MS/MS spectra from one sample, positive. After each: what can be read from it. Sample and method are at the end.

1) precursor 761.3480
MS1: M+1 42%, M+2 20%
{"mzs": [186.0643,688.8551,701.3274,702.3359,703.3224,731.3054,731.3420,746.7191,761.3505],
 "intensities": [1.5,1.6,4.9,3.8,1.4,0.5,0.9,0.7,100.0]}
Likely formula C38H58O13 ([M+K]+, ion C38H58KO13+). Likely class: Steroids and steroid derivatives. Another ion of the same compound would help confirm this. Estimated probability 0.93. Observed at 14 s. CE 20.
Peaks: 701.3274 C36H54KO11+ (loss of C2H4O2); 731.3054 C36H52KO13+ (loss of C2H6); 731.3420 C37H56KO12+ (loss of CH2O); 761.3505 precursor

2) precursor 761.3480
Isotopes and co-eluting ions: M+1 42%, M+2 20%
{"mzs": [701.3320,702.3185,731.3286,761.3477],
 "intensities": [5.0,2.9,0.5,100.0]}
Likely formula C38H58O13 ([M+K]+, ion C38H58KO13+). Another ion of the same compound would help confirm this. Estimated probability 0.93. Observed at 15 s. CE 20.
Peaks: 701.3320 C36H54KO11+ (loss of C2H4O2); 761.3477 precursor

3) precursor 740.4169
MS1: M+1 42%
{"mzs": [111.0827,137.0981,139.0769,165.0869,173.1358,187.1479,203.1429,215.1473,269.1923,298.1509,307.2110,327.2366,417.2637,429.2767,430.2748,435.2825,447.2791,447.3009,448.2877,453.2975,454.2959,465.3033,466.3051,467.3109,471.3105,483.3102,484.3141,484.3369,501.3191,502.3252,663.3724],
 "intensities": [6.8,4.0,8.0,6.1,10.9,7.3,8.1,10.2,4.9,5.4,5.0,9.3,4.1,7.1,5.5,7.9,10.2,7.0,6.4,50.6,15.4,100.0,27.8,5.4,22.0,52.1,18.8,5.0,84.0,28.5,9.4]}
Composition C38H62NO13+; not identified further. Likely class: Steroids and steroid derivatives. Estimated probability 0.99. Observed at 15 s. CE 20.
Peaks: 139.0769 C8H11O2+; 187.1479 C14H19+; 203.1429 C14H19O+; 269.1923 C19H25O+; 298.1509 C11H24NO8+; 307.2110 C15H31O6+; 417.2637 C25H37O5+; 447.2791 C26H39O6+; 448.2877 C22H42NO8+; 453.2975 C29H41O4+; 454.2959 C28H40NO4+; 465.3033 C23H45O9+; 471.3105 C29H43O5+; 483.3102 C30H43O5+; 484.3369 C30H46NO4+; 501.3191 C30H45O6+; 663.3724 C36H55O11+ (loss of C2H7NO2)

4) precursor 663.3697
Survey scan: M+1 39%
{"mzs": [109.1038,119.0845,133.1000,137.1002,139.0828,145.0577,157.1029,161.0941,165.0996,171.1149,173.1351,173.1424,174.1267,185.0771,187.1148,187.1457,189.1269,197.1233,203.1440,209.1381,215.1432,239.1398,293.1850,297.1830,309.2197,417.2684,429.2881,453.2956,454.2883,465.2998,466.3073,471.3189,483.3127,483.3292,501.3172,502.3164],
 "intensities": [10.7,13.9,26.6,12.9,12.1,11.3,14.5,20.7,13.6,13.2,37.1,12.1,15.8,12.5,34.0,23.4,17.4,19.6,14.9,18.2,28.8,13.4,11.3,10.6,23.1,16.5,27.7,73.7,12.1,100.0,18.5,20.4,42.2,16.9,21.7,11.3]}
Unknown. Observed at 15 s. CE 20.

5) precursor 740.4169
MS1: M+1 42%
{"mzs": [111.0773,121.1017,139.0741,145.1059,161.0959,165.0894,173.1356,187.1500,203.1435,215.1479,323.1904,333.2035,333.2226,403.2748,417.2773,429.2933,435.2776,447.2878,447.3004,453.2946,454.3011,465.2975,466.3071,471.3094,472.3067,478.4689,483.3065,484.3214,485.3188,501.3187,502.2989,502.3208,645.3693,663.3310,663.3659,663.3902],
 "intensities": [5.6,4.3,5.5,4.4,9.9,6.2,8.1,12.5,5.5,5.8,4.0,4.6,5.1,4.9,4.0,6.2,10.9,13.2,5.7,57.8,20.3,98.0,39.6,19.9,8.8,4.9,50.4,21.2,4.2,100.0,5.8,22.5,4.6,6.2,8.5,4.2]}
Composition C38H62NO13+; not identified further. Likely class: Steroids and steroid derivatives. Estimated probability 0.99. Observed at 16 s. CE 20.
Peaks: 139.0741 C8H11O2+; 161.0959 C11H13O+; 165.0894 C10H13O2+; 187.1500 C14H19+; 203.1435 C14H19O+; 333.2035 C20H29O4+; 333.2226 C24H29O+; 435.2776 C25H39O6+; 454.3011 C21H44NO9+; 471.3094 C29H43O5+; 483.3065 C30H43O5+; 501.3187 C30H45O6+; 502.2989 C25H44NO9+; 645.3693 C36H53O10+ (loss of C2H9NO3); 663.3310 C35H51O12+ (loss of C3H11NO); 663.3902 C33H59O13+ (loss of C5H3N)

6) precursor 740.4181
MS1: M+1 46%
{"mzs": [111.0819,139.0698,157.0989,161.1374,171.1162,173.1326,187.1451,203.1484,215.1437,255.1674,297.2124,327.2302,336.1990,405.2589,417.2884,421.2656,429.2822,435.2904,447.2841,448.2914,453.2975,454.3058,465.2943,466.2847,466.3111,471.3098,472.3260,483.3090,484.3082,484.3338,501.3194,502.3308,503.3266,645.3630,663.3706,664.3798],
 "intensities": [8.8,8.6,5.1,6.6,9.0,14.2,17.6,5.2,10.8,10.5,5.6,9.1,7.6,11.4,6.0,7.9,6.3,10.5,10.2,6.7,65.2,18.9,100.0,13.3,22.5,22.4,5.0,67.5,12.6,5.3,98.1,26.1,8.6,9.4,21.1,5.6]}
Composition C38H62NO13+; not identified further. Likely class: Steroids and steroid derivatives. Estimated probability 0.99. Observed at 17 s. CE 20.
Peaks: 111.0819 C7H11O+; 171.1162 C13H15+; 173.1326 C13H17+; 215.1437 C15H19O+; 327.2302 C22H31O2+; 405.2589 C31H33+; 429.2822 C23H41O7+; 435.2904 C22H43O8+; 448.2914 C22H42NO8+; 453.2975 C29H41O4+; 454.3058 C21H44NO9+; 466.2847 C25H40NO7+; 471.3098 C29H43O5+; 472.3260 C25H46NO7+; 483.3090 C30H43O5+; 501.3194 C30H45O6+; 645.3630 C36H53O10+ (loss of C2H9NO3); 663.3706 C36H55O11+ (loss of C2H7NO2)

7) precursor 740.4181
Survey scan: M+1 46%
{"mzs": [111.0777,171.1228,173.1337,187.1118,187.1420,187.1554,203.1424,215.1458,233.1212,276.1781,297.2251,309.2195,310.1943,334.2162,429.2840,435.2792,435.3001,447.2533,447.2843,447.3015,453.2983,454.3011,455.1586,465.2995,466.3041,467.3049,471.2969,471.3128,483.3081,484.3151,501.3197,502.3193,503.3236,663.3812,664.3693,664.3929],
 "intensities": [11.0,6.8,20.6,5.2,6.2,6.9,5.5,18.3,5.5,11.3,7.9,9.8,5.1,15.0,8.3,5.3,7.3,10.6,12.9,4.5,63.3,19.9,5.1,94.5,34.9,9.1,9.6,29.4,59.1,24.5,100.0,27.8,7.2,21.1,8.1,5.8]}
Composition C38H62NO13+; not identified further. Estimated probability 0.99. Observed at 17 s. CE 20.
Peaks: 173.1337 C13H17+; 187.1118 C13H15O+; 203.1424 C14H19O+; 276.1781 C13H26NO5+; 309.2195 C22H29O+; 334.2162 C23H28NO+; 429.2840 C23H41O7+; 453.2983 C29H41O4+; 455.1586 C21H27O11+; 471.2969 C25H43O8+; 483.3081 C30H43O5+; 484.3151 C22H46NO10+; 501.3197 C30H45O6+; 664.3693 C35H54NO11+ (loss of C3H8O2); 664.3929 C32H58NO13+ (loss of C6H4)

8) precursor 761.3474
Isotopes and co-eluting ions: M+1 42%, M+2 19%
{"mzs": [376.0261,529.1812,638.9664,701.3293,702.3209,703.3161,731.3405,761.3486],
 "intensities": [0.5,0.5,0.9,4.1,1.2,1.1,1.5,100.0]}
Likely formula C38H58O13 ([M+K]+, ion C38H58KO13+). Likely class: Steroids and steroid derivatives. Another ion of the same compound would help confirm this. Estimated probability 0.92. Observed at 19 s. CE 20.
Peaks: 529.1812 C26H34KO9+; 701.3293 C36H54KO11+ (loss of C2H4O2); 703.3161 C35H52KO12+ (loss of C3H6O); 731.3405 C37H56KO12+ (loss of CH2O); 761.3486 precursor

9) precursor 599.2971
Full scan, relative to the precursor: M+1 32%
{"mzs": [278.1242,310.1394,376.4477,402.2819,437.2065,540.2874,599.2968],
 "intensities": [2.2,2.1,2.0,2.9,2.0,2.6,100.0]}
Unassigned. Observed at 19 s. CE 20.

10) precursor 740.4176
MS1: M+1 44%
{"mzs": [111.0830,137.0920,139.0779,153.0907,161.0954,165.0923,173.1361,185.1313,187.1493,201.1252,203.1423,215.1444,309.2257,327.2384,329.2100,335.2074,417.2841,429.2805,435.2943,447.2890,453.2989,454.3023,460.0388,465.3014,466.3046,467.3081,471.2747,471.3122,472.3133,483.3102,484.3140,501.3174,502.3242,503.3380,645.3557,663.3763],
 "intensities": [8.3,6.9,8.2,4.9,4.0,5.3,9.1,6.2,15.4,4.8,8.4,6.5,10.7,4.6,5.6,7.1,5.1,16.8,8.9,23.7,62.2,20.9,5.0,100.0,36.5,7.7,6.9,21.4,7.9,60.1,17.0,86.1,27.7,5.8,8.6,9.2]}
Composition C38H62NO13+; not identified further. Likely class: Steroids and steroid derivatives. Estimated probability 0.99. Observed at 19 s. CE 20.
Peaks: 153.0907 C9H13O2+; 161.0954 C11H13O+; 165.0923 C10H13O2+; 185.1313 C14H17+; 187.1493 C14H19+; 201.1252 C14H17O+; 203.1423 C14H19O+; 215.1444 C15H19O+; 309.2257 C15H33O6+; 329.2100 C21H29O3+; 335.2074 C16H31O7+; 417.2841 C22H41O7+; 429.2805 C23H41O7+; 435.2943 C22H43O8+; 453.2989 C29H41O4+; 465.3014 C23H45O9+; 483.3102 C30H43O5+; 501.3174 C30H45O6+; 502.3242 C22H48NO11+; 503.3380 C30H47O6+; 663.3763 C36H55O11+ (loss of C2H7NO2)

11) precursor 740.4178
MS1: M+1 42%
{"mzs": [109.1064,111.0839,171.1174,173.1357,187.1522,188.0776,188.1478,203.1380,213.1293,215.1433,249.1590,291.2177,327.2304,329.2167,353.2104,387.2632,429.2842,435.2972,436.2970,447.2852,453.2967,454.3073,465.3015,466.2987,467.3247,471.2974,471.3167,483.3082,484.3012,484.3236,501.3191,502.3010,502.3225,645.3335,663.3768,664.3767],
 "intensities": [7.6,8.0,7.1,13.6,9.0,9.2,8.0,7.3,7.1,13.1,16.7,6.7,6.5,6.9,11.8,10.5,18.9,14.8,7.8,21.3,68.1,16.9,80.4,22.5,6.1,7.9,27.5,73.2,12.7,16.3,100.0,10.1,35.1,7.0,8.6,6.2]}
Composition C38H62NO13+; not identified further. Estimated probability 0.99. Observed at 21 s. CE 20.
Peaks: 171.1174 C13H15+; 213.1293 C15H17O+; 215.1433 C15H19O+; 291.2177 C15H31O5+; 327.2304 C22H31O2+; 353.2104 C23H29O3+; 429.2842 C23H41O7+; 435.2972 C22H43O8+; 453.2967 C29H41O4+; 465.3015 C23H45O9+; 466.2987 C22H44NO9+; 471.2974 C25H43O8+; 471.3167 C22H47O10+; 483.3082 C30H43O5+; 484.3012 C29H42NO5+; 484.3236 C26H46NO7+; 501.3191 C30H45O6+; 502.3010 C25H44NO9+; 663.3768 C36H55O11+ (loss of C2H7NO2); 664.3767 C35H54NO11+ (loss of C3H8O2)

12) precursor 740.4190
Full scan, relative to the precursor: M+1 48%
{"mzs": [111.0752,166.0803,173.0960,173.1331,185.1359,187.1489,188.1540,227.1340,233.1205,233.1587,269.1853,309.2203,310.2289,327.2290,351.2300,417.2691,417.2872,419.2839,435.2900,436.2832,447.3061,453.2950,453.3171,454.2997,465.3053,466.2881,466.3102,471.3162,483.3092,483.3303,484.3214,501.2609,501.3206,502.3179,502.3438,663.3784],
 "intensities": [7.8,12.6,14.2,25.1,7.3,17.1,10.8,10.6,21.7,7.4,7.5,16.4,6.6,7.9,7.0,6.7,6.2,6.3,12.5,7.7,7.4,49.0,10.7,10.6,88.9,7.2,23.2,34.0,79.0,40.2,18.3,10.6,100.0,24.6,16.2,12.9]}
Composition C38H62NO13+; not identified further. Estimated probability 0.99. Observed at 22 s. CE 20.
Peaks: 173.0960 C12H13O+; 173.1331 C13H17+; 187.1489 C14H19+; 309.2203 C22H29O+; 327.2290 C22H31O2+; 351.2300 C24H31O2+; 417.2872 C22H41O7+; 419.2839 C25H39O5+; 447.3061 C27H43O5+; 453.3171 C26H45O6+; 465.3053 C23H45O9+; 471.3162 C22H47O10+; 483.3092 C30H43O5+; 483.3303 C27H47O7+; 484.3214 C26H46NO7+; 501.3206 C30H45O6+; 663.3784 C36H55O11+ (loss of C2H7NO2)

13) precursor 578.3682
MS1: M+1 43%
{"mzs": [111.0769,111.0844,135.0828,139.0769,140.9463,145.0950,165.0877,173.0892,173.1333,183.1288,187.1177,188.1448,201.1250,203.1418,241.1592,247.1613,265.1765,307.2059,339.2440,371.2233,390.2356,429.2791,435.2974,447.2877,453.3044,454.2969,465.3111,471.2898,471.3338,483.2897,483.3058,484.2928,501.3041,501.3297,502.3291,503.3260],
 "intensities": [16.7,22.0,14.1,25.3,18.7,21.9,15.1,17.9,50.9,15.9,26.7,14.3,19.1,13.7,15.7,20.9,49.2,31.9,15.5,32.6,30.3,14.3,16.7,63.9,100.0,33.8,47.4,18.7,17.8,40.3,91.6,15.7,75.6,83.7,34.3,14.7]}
No confident match or formula. Observed at 24 s. CE 20.

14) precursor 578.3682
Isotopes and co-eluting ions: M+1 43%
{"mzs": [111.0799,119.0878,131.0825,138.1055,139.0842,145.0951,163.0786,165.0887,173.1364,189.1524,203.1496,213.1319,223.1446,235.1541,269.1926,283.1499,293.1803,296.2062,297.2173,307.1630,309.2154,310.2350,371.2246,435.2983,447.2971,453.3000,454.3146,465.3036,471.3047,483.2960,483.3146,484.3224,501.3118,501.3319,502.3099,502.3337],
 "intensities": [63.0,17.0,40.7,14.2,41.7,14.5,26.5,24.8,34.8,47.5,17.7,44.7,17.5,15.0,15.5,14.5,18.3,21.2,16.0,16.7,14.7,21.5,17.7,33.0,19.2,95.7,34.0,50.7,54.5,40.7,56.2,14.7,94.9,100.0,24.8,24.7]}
Unassigned. Observed at 24 s. CE 20.

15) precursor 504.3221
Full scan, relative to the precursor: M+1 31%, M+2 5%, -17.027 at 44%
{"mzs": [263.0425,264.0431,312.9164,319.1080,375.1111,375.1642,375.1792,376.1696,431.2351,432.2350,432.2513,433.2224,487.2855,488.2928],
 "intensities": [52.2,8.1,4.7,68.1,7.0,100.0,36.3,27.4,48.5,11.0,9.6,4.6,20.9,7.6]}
Not annotated. Observed at 110 s. CE 20.

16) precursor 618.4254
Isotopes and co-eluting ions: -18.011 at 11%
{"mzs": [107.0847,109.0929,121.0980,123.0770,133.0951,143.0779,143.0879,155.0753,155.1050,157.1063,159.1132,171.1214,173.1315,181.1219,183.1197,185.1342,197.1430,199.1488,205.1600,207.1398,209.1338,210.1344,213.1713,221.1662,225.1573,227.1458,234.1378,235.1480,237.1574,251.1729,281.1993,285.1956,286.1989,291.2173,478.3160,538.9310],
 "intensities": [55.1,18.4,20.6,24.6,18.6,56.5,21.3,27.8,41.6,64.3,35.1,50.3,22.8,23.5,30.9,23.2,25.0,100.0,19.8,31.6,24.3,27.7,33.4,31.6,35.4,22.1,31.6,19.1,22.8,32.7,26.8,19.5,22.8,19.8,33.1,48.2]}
No confident match or formula. Observed at 124 s. CE 20.

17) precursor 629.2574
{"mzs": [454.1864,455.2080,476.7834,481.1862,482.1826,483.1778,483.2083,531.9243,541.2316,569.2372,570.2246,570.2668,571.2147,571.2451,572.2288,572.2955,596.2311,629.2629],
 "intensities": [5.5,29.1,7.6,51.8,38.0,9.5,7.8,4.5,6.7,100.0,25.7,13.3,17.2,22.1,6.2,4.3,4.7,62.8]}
Unassigned. Observed at 131 s. CE 20.

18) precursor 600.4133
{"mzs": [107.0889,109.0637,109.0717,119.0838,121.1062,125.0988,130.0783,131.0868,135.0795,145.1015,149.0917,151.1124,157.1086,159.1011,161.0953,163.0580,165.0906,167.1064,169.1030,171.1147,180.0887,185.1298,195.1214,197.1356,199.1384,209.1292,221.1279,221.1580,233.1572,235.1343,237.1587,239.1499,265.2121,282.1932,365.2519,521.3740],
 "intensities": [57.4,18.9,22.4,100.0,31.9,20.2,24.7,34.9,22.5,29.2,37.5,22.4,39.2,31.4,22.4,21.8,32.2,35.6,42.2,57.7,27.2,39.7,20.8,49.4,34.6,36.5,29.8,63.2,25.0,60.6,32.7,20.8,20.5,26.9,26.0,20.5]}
Unknown. Observed at 143 s. CE 20.

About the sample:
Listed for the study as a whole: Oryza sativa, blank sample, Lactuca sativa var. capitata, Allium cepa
Acquired on: Waters Xevo G2 Q-Tof
Sample: cultivar: Kyoshizuku; organism: Cucumis sativus; tissue: leaf, stem; growth med: soil (promix and vermiculite)
Project: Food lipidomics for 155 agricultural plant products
